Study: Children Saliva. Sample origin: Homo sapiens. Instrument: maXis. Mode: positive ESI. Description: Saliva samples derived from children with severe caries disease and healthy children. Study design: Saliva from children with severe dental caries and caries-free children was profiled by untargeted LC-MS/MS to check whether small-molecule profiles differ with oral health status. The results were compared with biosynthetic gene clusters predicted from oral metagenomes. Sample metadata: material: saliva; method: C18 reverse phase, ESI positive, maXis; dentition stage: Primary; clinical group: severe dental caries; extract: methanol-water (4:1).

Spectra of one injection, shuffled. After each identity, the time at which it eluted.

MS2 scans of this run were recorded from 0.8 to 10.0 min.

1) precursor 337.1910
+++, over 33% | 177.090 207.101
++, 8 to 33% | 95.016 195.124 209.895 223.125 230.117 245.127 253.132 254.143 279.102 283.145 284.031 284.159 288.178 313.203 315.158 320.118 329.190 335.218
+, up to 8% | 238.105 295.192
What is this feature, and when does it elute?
Fragments: 283.145 C17H19N2O2+, 253.132 C16H17N2O+, 245.127 C14H17N2O2+, 230.117 C14H16NO2+, 177.090 C11H13O2+. Composition C21H25N2O2+; not identified further. Elutes at 312 s.

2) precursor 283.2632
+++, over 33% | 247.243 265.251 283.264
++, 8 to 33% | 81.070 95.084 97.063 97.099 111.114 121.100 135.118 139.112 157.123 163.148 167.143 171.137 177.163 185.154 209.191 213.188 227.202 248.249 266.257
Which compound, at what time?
C18H35O2+; most likely C18H34O2 as [M+H]+. No structure assigned. Elutes at 458 s.

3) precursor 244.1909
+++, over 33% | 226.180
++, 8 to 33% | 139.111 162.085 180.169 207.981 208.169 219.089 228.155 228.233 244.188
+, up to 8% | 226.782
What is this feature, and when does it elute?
Fragment formulas: 226.180 C13H24NO2+, 208.169 C13H22NO+, 139.111 C9H15O+. Composition C13H26NO3+; not identified further. Elutes at 249 s.

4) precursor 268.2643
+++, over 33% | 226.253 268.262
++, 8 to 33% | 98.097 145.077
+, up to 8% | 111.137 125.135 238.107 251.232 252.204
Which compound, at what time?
Composition C17H34NO+; not identified further. Elutes at 556 s.

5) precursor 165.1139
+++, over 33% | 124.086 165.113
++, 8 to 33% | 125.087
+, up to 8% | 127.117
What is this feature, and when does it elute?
Composition C8H13N4+; not identified further. Elutes at 574 s.
